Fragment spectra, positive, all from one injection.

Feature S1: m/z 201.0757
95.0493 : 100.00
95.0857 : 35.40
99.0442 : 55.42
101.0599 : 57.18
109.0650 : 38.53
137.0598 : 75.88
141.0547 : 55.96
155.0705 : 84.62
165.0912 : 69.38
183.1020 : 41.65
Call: The ion is C9H13O5+. RT = 27 s.
Annotated peaks: 155.0705 = C8H11O3+ (loss of CH2O2); 141.0547 = C7H9O3+ (loss of C2H4O2); 137.0598 = C8H9O2+ (loss of CH2O2 + H2O); 109.0650 = C7H9O+ (loss of C2H4O4); 101.0599 = C5H9O2+; 99.0442 = C5H7O2+; 95.0857 = C7H11+; 95.0493 = C6H7O+

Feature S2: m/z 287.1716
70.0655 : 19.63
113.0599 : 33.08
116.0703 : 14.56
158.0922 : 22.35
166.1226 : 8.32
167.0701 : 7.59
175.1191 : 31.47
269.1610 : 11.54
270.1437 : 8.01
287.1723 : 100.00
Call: C12H23N4O4+; most likely C12H22N4O4 as [M+H]+. No structure assigned. RT = 29 s.
Ranked candidates for C12H22N4O4 [M+H]+: CC(=O)CCCC(=O)NC(CCCNC(=N)N)C(=O)O (in silico) (0.12); CC(=CC(=O)NC(CCCNC(=N)N)C(=O)O)CCO (in silico) (0.05); something else (0.83)
Annotated peaks: 287.1723 = C12H23N4O4+ precursor; 269.1610 = C12H21N4O3+ (loss of H2O); 175.1191 = C6H15N4O2+; 167.0701 = C9H11O3+; 166.1226 = C10H16NO+; 158.0922 = C6H12N3O2+; 116.0703 = C5H10NO2+; 113.0599 = C6H9O2+; 70.0655 = C4H8N+

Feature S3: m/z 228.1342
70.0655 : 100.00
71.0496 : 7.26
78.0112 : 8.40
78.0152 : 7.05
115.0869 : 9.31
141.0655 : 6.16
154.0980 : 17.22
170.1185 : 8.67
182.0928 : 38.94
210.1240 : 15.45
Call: C10H18N3O3+; most likely C10H17N3O3 as [M+H]+. No structure assigned. RT = 30 s.
Annotated peaks: 210.1240 = C10H16N3O2+ (loss of H2O); 182.0928 = C8H12N3O2+ (loss of C2H6O); 170.1185 = C9H16NO2+ (loss of CH2N2O); 154.0980 = C7H12N3O+ (loss of C3H6O2); 141.0655 = C6H9N2O2+ (loss of C4H9NO); 115.0869 = C5H11N2O+; 71.0496 = C4H7O+; 70.0655 = C4H8N+

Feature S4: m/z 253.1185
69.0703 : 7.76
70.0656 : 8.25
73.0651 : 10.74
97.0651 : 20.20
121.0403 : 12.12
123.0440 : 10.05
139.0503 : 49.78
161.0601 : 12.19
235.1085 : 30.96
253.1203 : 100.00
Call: No annotation. RT = 31 s

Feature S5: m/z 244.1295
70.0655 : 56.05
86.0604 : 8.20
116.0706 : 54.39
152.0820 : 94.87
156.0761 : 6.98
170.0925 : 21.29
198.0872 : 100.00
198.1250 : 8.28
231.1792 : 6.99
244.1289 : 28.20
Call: Ion formula probably C10H18N3O4+. Another ion of the same compound would help confirm this. RT = 34 s.
Annotated peaks: 244.1289 = C10H18N3O4+ precursor; 198.0872 = C8H12N3O3+ (loss of C2H6O); 170.0925 = C7H12N3O2+ (loss of C3H6O2); 156.0761 = C6H10N3O2+ (loss of C4H8O2); 152.0820 = C7H10N3O+ (loss of C3H8O3); 116.0706 = C5H10NO2+; 86.0604 = C4H8NO+; 70.0655 = C4H8N+

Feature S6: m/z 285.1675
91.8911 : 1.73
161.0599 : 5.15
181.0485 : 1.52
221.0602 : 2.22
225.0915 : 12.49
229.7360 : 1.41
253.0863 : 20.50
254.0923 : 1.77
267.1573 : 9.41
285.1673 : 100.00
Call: Unknown. RT = 96 s

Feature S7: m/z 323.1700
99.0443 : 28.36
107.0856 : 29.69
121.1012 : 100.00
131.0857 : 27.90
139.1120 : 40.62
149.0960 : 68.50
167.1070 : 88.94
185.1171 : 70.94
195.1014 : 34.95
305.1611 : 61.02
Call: C14H27O8+; most likely C14H26O8 as [M+H]+. No structure assigned. RT = 150 s.
Annotated peaks: 195.1014 = C11H15O3+; 185.1171 = C10H17O3+; 167.1070 = C10H15O2+; 149.0960 = C10H13O+; 139.1120 = C9H15O+; 131.0857 = C10H11+; 121.1012 = C9H13+; 107.0856 = C8H11+; 99.0443 = C5H7O2+

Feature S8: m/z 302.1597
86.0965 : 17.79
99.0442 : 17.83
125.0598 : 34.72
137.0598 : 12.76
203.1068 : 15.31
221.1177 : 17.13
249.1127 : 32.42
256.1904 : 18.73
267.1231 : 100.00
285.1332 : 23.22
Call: The ion is C14H24NO6+. RT = 151 s.
Annotated peaks: 285.1332 = C14H21O6+ (loss of NH3); 267.1231 = C14H19O5+ (loss of H2O + NH3); 249.1127 = C14H17O4+ (loss of 2 H2O + NH3); 221.1177 = C13H17O3+ (loss of CH7NO3); 203.1068 = C13H15O2+ (loss of CH9NO4); 137.0598 = C8H9O2+; 125.0598 = C7H9O2+; 99.0442 = C5H7O2+

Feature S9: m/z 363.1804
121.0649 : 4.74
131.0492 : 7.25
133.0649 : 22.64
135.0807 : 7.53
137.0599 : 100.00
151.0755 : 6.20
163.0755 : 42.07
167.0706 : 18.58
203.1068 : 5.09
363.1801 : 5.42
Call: The ion is C20H27O6+. RT = 171 s.
Annotated peaks: 363.1801 = C20H27O6+ precursor; 203.1068 = C13H15O2+; 167.0706 = C9H11O3+; 163.0755 = C10H11O2+; 151.0755 = C9H11O2+; 137.0599 = C8H9O2+; 135.0807 = C9H11O+; 133.0649 = C9H9O+; 131.0492 = C9H7O+; 121.0649 = C8H9O+

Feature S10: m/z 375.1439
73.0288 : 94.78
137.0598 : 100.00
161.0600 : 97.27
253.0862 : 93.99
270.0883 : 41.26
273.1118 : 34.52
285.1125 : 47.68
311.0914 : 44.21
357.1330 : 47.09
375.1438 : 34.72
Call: The ion is C20H23O7+. RT = 183 s.
Annotated peaks: 375.1438 = C20H23O7+ precursor; 357.1330 = C20H21O6+ (loss of H2O); 311.0914 = C18H15O5+ (loss of C2H8O2); 285.1125 = C17H17O4+ (loss of C3H6O3); 273.1118 = C16H17O4+; 270.0883 = C16H14O4+•; 253.0862 = C16H13O3+; 161.0600 = C10H9O2+; 137.0598 = C8H9O2+; 73.0288 = C3H5O2+

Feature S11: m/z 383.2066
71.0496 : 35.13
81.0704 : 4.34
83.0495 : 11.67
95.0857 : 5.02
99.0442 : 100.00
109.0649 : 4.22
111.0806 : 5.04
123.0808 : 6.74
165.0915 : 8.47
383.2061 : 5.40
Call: Formula C20H30O7 ([M+H]+), rings plus double bonds: 6. No structure assigned. RT = 215 s.
Annotated peaks: 383.2061 = C20H31O7+ precursor; 165.0915 = C10H13O2+; 111.0806 = C7H11O+; 109.0649 = C7H9O+; 99.0442 = C5H7O2+; 95.0857 = C7H11+; 83.0495 = C5H7O+; 81.0704 = C6H9+; 71.0496 = C4H7O+

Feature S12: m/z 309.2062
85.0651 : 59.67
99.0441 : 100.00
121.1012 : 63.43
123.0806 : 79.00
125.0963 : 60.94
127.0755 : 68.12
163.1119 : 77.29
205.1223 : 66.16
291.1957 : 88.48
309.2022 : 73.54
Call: Unassigned. RT = 219 s

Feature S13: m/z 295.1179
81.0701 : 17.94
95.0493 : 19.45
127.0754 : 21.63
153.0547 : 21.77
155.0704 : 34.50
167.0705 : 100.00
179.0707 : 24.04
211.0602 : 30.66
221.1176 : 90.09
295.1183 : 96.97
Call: Ion formula probably C15H19O6+. RT = 222 s.
Ranked candidates for C15H18O6 [M+H]+: Tutin, C=C(C)C1C2OC(=O)C1C1(O)C3OC3C3(CO3)C1(C)C2O (0.11); Corianin, C=C(C)C1C2OC(=O)C1C1(O)C3OC3C3(O)COC2C31C (0.04); something else (0.85)
Annotated peaks: 295.1183 = C15H19O6+ precursor; 221.1176 = C13H17O3+ (loss of C2H2O3); 211.0602 = C10H11O5+ (loss of C5H8O); 179.0707 = C10H11O3+; 167.0705 = C9H11O3+; 155.0704 = C8H11O3+; 153.0547 = C8H9O3+; 127.0754 = C7H11O2+; 95.0493 = C6H7O+; 81.0701 = C6H9+

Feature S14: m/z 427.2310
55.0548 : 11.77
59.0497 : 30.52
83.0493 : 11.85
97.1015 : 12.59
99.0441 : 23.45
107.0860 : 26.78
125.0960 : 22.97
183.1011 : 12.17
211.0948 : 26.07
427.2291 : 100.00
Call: C20H36NaO8+; most likely C20H36O8 as [M+Na]+. No structure assigned. RT = 230 s.
Annotated peaks: 427.2291 = C20H36NaO8+ precursor; 211.0948 = C9H16NaO4+; 183.1011 = C10H15O3+; 125.0960 = C8H13O+; 107.0860 = C8H11+; 99.0441 = C5H7O2+; 97.1015 = C7H13+; 83.0493 = C5H7O+; 59.0497 = C3H7O+; 55.0548 = C4H7+

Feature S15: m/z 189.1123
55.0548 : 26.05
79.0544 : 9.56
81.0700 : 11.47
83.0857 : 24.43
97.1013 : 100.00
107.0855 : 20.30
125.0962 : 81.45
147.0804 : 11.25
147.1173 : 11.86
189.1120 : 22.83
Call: The ion is C9H17O4+. RT = 243 s.
Annotated peaks: 189.1120 = C9H17O4+ precursor; 125.0962 = C8H13O+ (loss of CH2O2 + H2O); 107.0855 = C8H11+ (loss of CH6O4); 97.1013 = C7H13+ (loss of C2H4O4); 83.0857 = C6H11+; 81.0700 = C6H9+; 79.0544 = C6H7+; 55.0548 = C4H7+

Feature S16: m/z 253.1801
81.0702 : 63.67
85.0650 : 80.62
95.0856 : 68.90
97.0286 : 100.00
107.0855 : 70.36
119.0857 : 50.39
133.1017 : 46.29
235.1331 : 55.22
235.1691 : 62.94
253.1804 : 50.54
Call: The ion is C15H25O3+. RT = 255 s.
Annotated peaks: 253.1804 = C15H25O3+ precursor; 235.1691 = C15H23O2+ (loss of H2O); 133.1017 = C10H13+; 119.0857 = C9H11+; 107.0855 = C8H11+; 97.0286 = C5H5O2+; 95.0856 = C7H11+; 85.0650 = C5H9O+; 81.0702 = C6H9+

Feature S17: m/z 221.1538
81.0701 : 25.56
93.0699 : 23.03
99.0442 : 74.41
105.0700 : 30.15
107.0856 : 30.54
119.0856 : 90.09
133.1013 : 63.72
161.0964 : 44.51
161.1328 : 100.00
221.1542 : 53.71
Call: The ion is C14H21O2+. RT = 257 s.
Annotated peaks: 221.1542 = C14H21O2+ precursor; 161.1328 = C12H17+ (loss of C2H4O2); 161.0964 = C11H13O+ (loss of C3H8O); 133.1013 = C10H13+ (loss of C4H8O2); 119.0856 = C9H11+; 107.0856 = C8H11+; 105.0700 = C8H9+; 99.0442 = C5H7O2+; 93.0699 = C7H9+; 81.0701 = C6H9+

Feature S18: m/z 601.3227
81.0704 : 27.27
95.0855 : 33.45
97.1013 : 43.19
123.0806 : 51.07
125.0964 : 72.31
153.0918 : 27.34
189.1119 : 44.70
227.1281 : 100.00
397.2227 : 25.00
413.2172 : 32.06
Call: C30H49O12+; most likely C30H48O12 as [M+H]+. No structure assigned. RT = 279 s.
Annotated peaks: 413.2172 = C21H33O8+; 397.2227 = C21H33O7+; 227.1281 = C12H19O4+; 189.1119 = C9H17O4+; 153.0918 = C9H13O2+; 125.0964 = C8H13O+; 97.1013 = C7H13+; 95.0855 = C7H11+; 81.0704 = C6H9+

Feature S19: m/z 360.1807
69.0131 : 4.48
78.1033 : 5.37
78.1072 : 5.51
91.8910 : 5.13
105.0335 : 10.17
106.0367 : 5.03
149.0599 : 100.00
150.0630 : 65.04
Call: No confident match or formula. RT = 298 s

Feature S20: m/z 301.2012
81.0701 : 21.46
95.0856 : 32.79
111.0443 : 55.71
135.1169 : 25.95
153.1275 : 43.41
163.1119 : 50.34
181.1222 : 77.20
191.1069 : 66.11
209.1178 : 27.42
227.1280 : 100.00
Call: C16H29O5+; most likely C16H28O5 as [M+H]+. No structure assigned. RT = 300 s.
Ranked candidates for C16H28O5 [M+H]+: diethyl 4-oxododecanedioate, CCOC(=O)CCCCCCCC(=O)CCC(=O)OCC (0.47); something else (0.53)
Annotated peaks: 227.1280 = C12H19O4+ (loss of C4H10O); 181.1222 = C11H17O2+; 163.1119 = C11H15O+; 153.1275 = C10H17O+; 135.1169 = C10H15+; 111.0443 = C6H7O2+; 95.0856 = C7H11+; 81.0701 = C6H9+

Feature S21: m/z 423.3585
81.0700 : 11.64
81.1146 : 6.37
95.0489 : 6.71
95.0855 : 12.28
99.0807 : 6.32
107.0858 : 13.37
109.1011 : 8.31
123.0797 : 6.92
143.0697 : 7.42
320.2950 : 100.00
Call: The ion is C25H47N2O3+. Likely class: Carboxylic acids and derivatives. RT = 305 s.
Ranked candidates for C25H46N2O3 [M]+: CCCCCC=CCC=CCCCCCCCC(=O)NCCC[N+](C)(C)CC(=O)[O-] (0.30); something else (0.70)
Annotated peaks: 320.2950 = C21H38NO+; 143.0697 = C7H11O3+; 109.1011 = C8H13+; 107.0858 = C8H11+; 99.0807 = C6H11O+; 95.0855 = C7H11+; 95.0489 = C6H7O+; 81.0700 = C6H9+

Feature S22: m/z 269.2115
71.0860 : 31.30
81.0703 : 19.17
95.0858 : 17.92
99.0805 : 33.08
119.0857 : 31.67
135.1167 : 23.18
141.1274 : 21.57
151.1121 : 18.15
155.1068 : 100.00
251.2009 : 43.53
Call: The ion is C16H29O3+. RT = 310 s.
Annotated peaks: 251.2009 = C16H27O2+ (loss of H2O); 155.1068 = C9H15O2+; 151.1121 = C10H15O+; 141.1274 = C9H17O+; 135.1167 = C10H15+; 119.0857 = C9H11+; 99.0805 = C6H11O+; 95.0858 = C7H11+; 81.0703 = C6H9+; 71.0860 = C5H11+

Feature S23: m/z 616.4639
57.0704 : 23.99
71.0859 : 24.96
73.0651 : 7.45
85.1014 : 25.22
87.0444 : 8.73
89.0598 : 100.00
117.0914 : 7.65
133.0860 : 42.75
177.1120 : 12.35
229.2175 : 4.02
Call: Level 3: related to the [M+NH4]+ ion of Polidocanol, CCCCCCCCCCCCOCCOCCOCCOCCOCCOCCOCCOCCOCCO, with +O (+15.9949 Da). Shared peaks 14, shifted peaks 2. That gives C30H62O11 ([M+NH4]+). Probably an extra oxygen (hydroxylated or oxidized form); the site is not known. The link is tentative. RT = 313 s.
Annotated peaks: 229.2175 = C14H29O2+; 177.1120 = C8H17O4+; 133.0860 = C6H13O3+; 117.0914 = C6H13O2+; 89.0598 = C4H9O2+; 87.0444 = C4H7O2+; 85.1014 = C6H13+; 73.0651 = C4H9O+; 71.0859 = C5H11+; 57.0704 = C4H9+

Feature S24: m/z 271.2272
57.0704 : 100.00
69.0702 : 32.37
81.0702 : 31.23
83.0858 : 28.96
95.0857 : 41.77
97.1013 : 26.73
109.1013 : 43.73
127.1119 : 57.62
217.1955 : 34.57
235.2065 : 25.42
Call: The ion is C16H31O3+. RT = 327 s.
Annotated peaks: 235.2065 = C16H27O+ (loss of 2 H2O); 217.1955 = C16H25+ (loss of 3 H2O); 127.1119 = C8H15O+; 109.1013 = C8H13+; 97.1013 = C7H13+; 95.0857 = C7H11+; 83.0858 = C6H11+; 81.0702 = C6H9+; 69.0702 = C5H9+; 57.0704 = C4H9+

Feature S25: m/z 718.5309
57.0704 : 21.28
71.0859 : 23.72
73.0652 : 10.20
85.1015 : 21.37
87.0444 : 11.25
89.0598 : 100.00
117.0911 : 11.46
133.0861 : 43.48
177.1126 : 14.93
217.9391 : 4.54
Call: C35H76NO13+; most likely C35H72O13 as [M+NH4]+. No structure assigned. RT = 329 s.
Ranked candidates for C35H72O13 [M+NH4]+: CCCCCCCCCCCOCCOCCOCCOCCOCCOCCOCCOCCOCCOCCOCCOCCO (0.48); something else (0.52)
Annotated peaks: 177.1126 = C8H17O4+; 133.0861 = C6H13O3+; 117.0911 = C6H13O2+; 89.0598 = C4H9O2+; 87.0444 = C4H7O2+; 85.1015 = C6H13+; 73.0652 = C4H9O+; 71.0859 = C5H11+; 57.0704 = C4H9+

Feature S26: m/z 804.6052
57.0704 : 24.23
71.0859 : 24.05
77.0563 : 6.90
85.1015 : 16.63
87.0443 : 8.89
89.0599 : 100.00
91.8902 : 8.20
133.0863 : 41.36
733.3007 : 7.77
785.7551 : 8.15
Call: C40H86NO14+; most likely C40H82O14 as [M+NH4]+. No structure assigned. Likely class: Organooxygen compounds. RT = 379 s.
Ranked candidates for C40H82O14 [M+NH4]+: CCCCCCCCCCCCCCOCCOCCOCCOCCOCCOCCOCCOCCOCCOCCOCCOCCOCCO (0.51); something else (0.49)
Annotated peaks: 133.0863 = C6H13O3+; 89.0599 = C4H9O2+; 87.0443 = C4H7O2+; 85.1015 = C6H13+; 71.0859 = C5H11+; 57.0704 = C4H9+

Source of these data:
Species: Homo sapiens
MS platform: Q Exactive
This injection: material: skin swab
Project: Pharm vs Control Skin study
